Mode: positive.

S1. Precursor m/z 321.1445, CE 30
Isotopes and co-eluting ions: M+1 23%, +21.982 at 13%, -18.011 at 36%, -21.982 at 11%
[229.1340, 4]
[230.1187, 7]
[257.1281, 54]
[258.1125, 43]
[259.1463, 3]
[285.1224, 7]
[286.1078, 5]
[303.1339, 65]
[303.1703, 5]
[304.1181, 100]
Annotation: Ion formula C16H21N2O5+; adduct and structure open. tR 628 s.
Peak formulas, by exact mass: 230.1187 = C14H16NO2+ (loss of C2H5NO3) | 257.1281 = C15H17N2O2+ (loss of CH2O2 + H2O) | 258.1125 = C15H16NO3+ (loss of CH5NO2) | 286.1078 = C16H16NO4+ (loss of H2O + NH3) | 303.1339 = C16H19N2O4+ (loss of H2O) | 304.1181 = C16H18NO5+ (loss of NH3)

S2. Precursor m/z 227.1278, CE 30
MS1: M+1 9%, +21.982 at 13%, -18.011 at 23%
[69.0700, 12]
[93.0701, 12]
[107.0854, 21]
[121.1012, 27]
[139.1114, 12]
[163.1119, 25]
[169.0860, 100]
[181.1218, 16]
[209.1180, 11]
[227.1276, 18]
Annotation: Ion formula C12H19O4+; adduct and structure open. tR 628 s.
Peak formulas, by exact mass: 69.0700 = C5H9+ | 93.0701 = C7H9+ | 107.0854 = C8H11+ | 121.1012 = C9H13+ | 139.1114 = C9H15O+ (loss of C3H4O3) | 163.1119 = C11H15O+ (loss of CH2O2 + H2O) | 169.0860 = C9H13O3+ (loss of C3H6O) | 181.1218 = C11H17O2+ (loss of CH2O2) | 209.1180 = C12H17O3+ (loss of H2O) | 227.1276 = precursor

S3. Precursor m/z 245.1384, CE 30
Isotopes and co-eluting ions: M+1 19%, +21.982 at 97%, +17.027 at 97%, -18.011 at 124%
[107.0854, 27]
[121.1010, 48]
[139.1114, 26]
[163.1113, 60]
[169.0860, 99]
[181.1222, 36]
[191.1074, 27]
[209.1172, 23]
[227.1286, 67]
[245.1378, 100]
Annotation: Likely formula C12H20O5 ([M+H]+, ion C12H21O5+). tR 628 s.
Peak formulas, by exact mass: 107.0854 = C8H11+ | 121.1010 = C9H13+ | 139.1114 = C9H15O+ | 163.1113 = C11H15O+ (loss of CH6O4) | 169.0860 = C9H13O3+ (loss of C3H8O2) | 181.1222 = C11H17O2+ (loss of CH2O2 + H2O) | 191.1074 = C12H15O2+ (loss of 3 H2O) | 209.1172 = C12H17O3+ (loss of 2 H2O) | 227.1286 = C12H19O4+ (loss of H2O) | 245.1378 = precursor

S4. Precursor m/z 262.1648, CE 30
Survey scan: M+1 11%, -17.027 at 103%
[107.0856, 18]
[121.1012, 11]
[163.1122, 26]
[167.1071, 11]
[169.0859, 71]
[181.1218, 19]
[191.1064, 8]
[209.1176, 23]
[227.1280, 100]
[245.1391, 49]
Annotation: Ion formula C12H24NO5+; adduct and structure open. tR 628 s.
Peak formulas, by exact mass: 107.0856 = C8H11+ | 121.1012 = C9H13+ | 163.1122 = C11H15O+ (loss of CH9NO4) | 167.1071 = C10H15O2+ (loss of C2H9NO3) | 169.0859 = C9H13O3+ (loss of C3H11NO2) | 181.1218 = C11H17O2+ (loss of CH7NO3) | 191.1064 = C12H15O2+ (loss of H9NO3) | 209.1176 = C12H17O3+ (loss of 2 H2O + NH3) | 227.1280 = C12H19O4+ (loss of H2O + NH3) | 245.1391 = C12H21O5+ (loss of NH3)

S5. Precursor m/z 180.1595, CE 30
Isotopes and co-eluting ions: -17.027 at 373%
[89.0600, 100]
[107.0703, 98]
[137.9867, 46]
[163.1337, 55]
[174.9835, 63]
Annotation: Ion formula C8H22NO3+; adduct and structure open. tR 629 s.
Peak formulas, by exact mass: 89.0600 = C4H9O2+ (loss of C4H13NO) | 107.0703 = C4H11O3+ (loss of C4H11N) | 163.1337 = C8H19O3+ (loss of NH3)

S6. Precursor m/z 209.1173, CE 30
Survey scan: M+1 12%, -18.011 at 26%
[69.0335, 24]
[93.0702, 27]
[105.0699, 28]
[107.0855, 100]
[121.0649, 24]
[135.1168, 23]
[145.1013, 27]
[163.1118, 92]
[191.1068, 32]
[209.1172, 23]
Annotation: Ion formula C12H17O3+; adduct and structure open. tR 631 s.
Peak formulas, by exact mass: 69.0335 = C4H5O+ | 93.0702 = C7H9+ | 105.0699 = C8H9+ | 107.0855 = C8H11+ | 121.0649 = C8H9O+ (loss of C4H8O2) | 135.1168 = C10H15+ (loss of C2H2O3) | 145.1013 = C11H13+ (loss of CH2O2 + H2O) | 163.1118 = C11H15O+ (loss of CH2O2) | 191.1068 = C12H15O2+ (loss of H2O) | 209.1172 = precursor

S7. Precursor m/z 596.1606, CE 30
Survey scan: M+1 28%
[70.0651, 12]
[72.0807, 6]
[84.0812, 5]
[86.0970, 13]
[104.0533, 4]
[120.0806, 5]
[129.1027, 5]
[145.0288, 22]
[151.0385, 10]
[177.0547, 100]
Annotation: Ion formula C26H30NO15+; adduct and structure open. tR 631 s.
Peak formulas, by exact mass: 145.0288 = C9H5O2+ | 151.0385 = C8H7O3+ | 177.0547 = C10H9O3+

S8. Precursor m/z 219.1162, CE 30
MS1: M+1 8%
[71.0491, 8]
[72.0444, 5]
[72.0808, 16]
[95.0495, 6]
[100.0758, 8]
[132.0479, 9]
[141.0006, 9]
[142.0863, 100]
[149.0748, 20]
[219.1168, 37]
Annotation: Likely formula C9H18N2O2S ([M+H]+, ion C9H19N2O2S+). Class: Carboxylic acids and derivatives. tR 635 s.
Peak formulas, by exact mass: 71.0491 = C4H7O+ | 72.0444 = C3H6NO+ | 72.0808 = C4H10N+ | 95.0495 = C6H7O+ | 100.0758 = C5H10NO+ | 132.0479 = C5H10NOS+ (loss of C4H9NO) | 142.0863 = C7H12NO2+ (loss of C2H7NS) | 149.0748 = C5H13N2OS+ (loss of C4H6O) | 219.1168 = precursor
Chance of each structure for C9H18N2O2S [M+H]+: 0.16 CC(C)C(=O)NCCC(=O)NCCS (in silico) | 0.08 N-[3-oxo-3-(2-sulfanylethylamino)propyl]butanamide, CCCC(=O)NCCC(=O)NCCS | 0.76 none of these

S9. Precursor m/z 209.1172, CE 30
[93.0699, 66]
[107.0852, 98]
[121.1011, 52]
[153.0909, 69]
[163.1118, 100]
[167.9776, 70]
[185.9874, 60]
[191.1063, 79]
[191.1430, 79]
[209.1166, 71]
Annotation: Ion formula C12H17O3+; adduct and structure open. tR 636 s.
Peak formulas, by exact mass: 93.0699 = C7H9+ | 107.0852 = C8H11+ | 121.1011 = C9H13+ (loss of C3H4O3) | 153.0909 = C9H13O2+ (loss of C3H4O) | 163.1118 = C11H15O+ (loss of CH2O2) | 191.1063 = C12H15O2+ (loss of H2O) | 209.1166 = precursor

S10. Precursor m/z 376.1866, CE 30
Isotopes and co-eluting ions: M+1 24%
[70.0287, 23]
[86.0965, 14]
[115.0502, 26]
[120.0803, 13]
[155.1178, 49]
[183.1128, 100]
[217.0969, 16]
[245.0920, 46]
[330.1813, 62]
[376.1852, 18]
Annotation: Ion formula C19H26N3O5+; adduct and structure open. tR 636 s.
Peak formulas, by exact mass: 70.0287 = C3H4NO+ | 86.0965 = C5H12N+ | 115.0502 = C4H7N2O2+ | 120.0803 = C8H10N+ | 155.1178 = C8H15N2O+ | 183.1128 = C9H15N2O2+ | 217.0969 = C12H13N2O2+ | 245.0920 = C13H13N2O3+ | 330.1813 = C18H24N3O3+ (loss of CH2O2) | 376.1852 = precursor

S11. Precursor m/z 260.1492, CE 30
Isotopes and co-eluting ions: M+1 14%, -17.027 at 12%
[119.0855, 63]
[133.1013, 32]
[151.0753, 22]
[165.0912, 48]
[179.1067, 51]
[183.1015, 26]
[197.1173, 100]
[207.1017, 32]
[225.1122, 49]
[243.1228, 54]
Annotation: Ion formula C12H22NO5+; adduct and structure open. tR 637 s.
Peak formulas, by exact mass: 119.0855 = C9H11+ | 133.1013 = C10H13+ | 151.0753 = C9H11O2+ | 165.0912 = C10H13O2+ (loss of C2H9NO3) | 179.1067 = C11H15O2+ (loss of CH7NO3) | 183.1015 = C10H15O3+ (loss of C2H7NO2) | 197.1173 = C11H17O3+ (loss of CH5NO2) | 207.1017 = C12H15O3+ (loss of 2 H2O + NH3) | 225.1122 = C12H17O4+ (loss of H2O + NH3) | 243.1228 = C12H19O5+ (loss of NH3)

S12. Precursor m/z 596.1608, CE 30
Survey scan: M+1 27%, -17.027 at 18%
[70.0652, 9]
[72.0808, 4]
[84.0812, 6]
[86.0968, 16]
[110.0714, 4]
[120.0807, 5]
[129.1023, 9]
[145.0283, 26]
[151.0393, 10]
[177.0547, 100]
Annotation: Ion formula C26H30NO15+; adduct and structure open. tR 638 s.
Peak formulas, by exact mass: 145.0283 = C9H5O2+ | 151.0393 = C8H7O3+ | 177.0547 = C10H9O3+

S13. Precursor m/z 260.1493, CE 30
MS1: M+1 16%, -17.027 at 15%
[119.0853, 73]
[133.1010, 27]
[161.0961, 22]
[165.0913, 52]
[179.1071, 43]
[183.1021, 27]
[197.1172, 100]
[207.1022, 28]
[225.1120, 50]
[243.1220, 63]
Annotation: Ion formula C12H22NO5+; adduct and structure open. tR 642 s.
Peak formulas, by exact mass: 119.0853 = C9H11+ | 133.1010 = C10H13+ | 161.0961 = C11H13O+ (loss of CH9NO4) | 165.0913 = C10H13O2+ (loss of C2H9NO3) | 179.1071 = C11H15O2+ (loss of CH7NO3) | 183.1021 = C10H15O3+ (loss of C2H7NO2) | 197.1172 = C11H17O3+ (loss of CH5NO2) | 207.1022 = C12H15O3+ (loss of 2 H2O + NH3) | 225.1120 = C12H17O4+ (loss of H2O + NH3) | 243.1220 = C12H19O5+ (loss of NH3)

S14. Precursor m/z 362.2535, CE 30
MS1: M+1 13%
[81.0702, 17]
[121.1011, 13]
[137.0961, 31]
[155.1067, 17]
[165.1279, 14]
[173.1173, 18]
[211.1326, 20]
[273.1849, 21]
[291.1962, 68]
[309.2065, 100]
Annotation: Likely formula C18H32O6 ([M+NH4]+, ion C18H36NO6+). tR 642 s.
Peak formulas, by exact mass: 81.0702 = C6H9+ | 121.1011 = C9H13+ | 137.0961 = C9H13O+ | 155.1067 = C9H15O2+ | 165.1279 = C11H17O+ | 173.1173 = C9H17O3+ | 273.1849 = C18H25O2+ (loss of H11NO4) | 291.1962 = C18H27O3+ (loss of H9NO3) | 309.2065 = C18H29O4+ (loss of 2 H2O + NH3)

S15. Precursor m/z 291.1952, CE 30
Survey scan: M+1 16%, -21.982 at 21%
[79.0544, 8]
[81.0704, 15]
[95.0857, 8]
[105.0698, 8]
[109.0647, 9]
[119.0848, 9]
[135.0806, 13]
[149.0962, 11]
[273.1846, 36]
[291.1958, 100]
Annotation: Ion formula C18H27O3+; adduct and structure open. tR 645 s.
Peak formulas, by exact mass: 79.0544 = C6H7+ | 81.0704 = C6H9+ | 95.0857 = C7H11+ | 105.0698 = C8H9+ | 109.0647 = C7H9O+ | 119.0848 = C9H11+ | 135.0806 = C9H11O+ | 149.0962 = C10H13O+ | 273.1846 = C18H25O2+ (loss of H2O) | 291.1958 = precursor

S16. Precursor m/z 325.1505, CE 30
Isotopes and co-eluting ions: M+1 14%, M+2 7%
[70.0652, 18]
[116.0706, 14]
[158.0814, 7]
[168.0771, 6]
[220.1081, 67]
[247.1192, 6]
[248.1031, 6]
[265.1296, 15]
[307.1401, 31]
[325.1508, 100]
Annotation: Ion formula C14H21N4O5+; adduct and structure open. tR 646 s.
Peak formulas, by exact mass: 70.0652 = C4H8N+ | 116.0706 = C5H10NO2+ | 158.0814 = C7H12NO3+ | 168.0771 = C7H10N3O2+ | 220.1081 = C11H14N3O2+ | 247.1192 = C12H15N4O2+ (loss of C2H6O3) | 248.1031 = C12H14N3O3+ (loss of C2H7NO2) | 265.1296 = C12H17N4O3+ (loss of C2H4O2) | 307.1401 = C14H19N4O4+ (loss of H2O) | 325.1508 = precursor

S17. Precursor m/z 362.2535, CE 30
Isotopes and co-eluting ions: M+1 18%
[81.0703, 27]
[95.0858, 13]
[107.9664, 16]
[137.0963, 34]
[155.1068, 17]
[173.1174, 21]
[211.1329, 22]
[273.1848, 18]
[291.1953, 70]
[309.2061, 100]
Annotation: Likely formula C18H32O6 ([M+NH4]+, ion C18H36NO6+). tR 647 s.
Peak formulas, by exact mass: 81.0703 = C6H9+ | 95.0858 = C7H11+ | 137.0963 = C9H13O+ | 155.1068 = C9H15O2+ | 173.1174 = C9H17O3+ | 273.1848 = C18H25O2+ (loss of H11NO4) | 291.1953 = C18H27O3+ (loss of H9NO3) | 309.2061 = C18H29O4+ (loss of 2 H2O + NH3)

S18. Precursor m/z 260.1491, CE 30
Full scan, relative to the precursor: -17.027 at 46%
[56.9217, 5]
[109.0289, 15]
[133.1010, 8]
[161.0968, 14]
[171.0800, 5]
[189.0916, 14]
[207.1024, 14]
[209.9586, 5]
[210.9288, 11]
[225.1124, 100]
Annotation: Likely formula C12H18O5 ([M+NH4]+, ion C12H22NO5+). tR 648 s.
Peak formulas, by exact mass: 109.0289 = C6H5O2+ | 133.1010 = C10H13+ | 161.0968 = C11H13O+ (loss of CH9NO4) | 171.0800 = C12H11O+ (loss of H11NO4) | 189.0916 = C12H13O2+ (loss of H9NO3) | 207.1024 = C12H15O3+ (loss of 2 H2O + NH3) | 225.1124 = C12H17O4+ (loss of H2O + NH3)

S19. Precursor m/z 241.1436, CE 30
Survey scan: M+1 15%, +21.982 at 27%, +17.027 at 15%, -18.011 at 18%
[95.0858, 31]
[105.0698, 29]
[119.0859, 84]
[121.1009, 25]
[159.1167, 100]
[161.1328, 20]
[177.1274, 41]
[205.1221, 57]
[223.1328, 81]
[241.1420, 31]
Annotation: Likely formula C13H20O4 ([M+H]+, ion C13H21O4+). tR 650 s.
Peak formulas, by exact mass: 95.0858 = C7H11+ | 105.0698 = C8H9+ | 119.0859 = C9H11+ | 121.1009 = C9H13+ | 159.1167 = C12H15+ (loss of CH6O4) | 161.1328 = C12H17+ (loss of CH4O4) | 177.1274 = C12H17O+ (loss of CH2O2 + H2O) | 205.1221 = C13H17O2+ (loss of 2 H2O) | 223.1328 = C13H19O3+ (loss of H2O) | 241.1420 = precursor

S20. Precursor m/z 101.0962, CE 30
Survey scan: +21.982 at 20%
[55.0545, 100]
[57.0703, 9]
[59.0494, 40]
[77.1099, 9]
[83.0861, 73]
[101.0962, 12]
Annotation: Likely formula C6H12O ([M+H]+, ion C6H13O+). tR 652 s.
Peak formulas, by exact mass: 55.0545 = C4H7+ (loss of C2H6O) | 57.0703 = C4H9+ (loss of C2H4O) | 59.0494 = C3H7O+ (loss of C3H6) | 83.0861 = C6H11+ (loss of H2O) | 101.0962 = precursor
Chance of each structure for C6H12O [M+H]+: 0.12 Ethyl isopropyl ketone, CCC(=O)C(C)C | 0.03 Methyl isobutyl ketone, CC(=O)CC(C)C | 0.85 none of these

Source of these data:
Instrument: Thermo Q Exactive Orbitrap
Study design: Mouse intestinal contents were profiled by untargeted metabolomics to see how enterotoxigenic Bacteroides fragilis and its toxin BFT change the gut metabolome.
Run type: pooled QC
Sample: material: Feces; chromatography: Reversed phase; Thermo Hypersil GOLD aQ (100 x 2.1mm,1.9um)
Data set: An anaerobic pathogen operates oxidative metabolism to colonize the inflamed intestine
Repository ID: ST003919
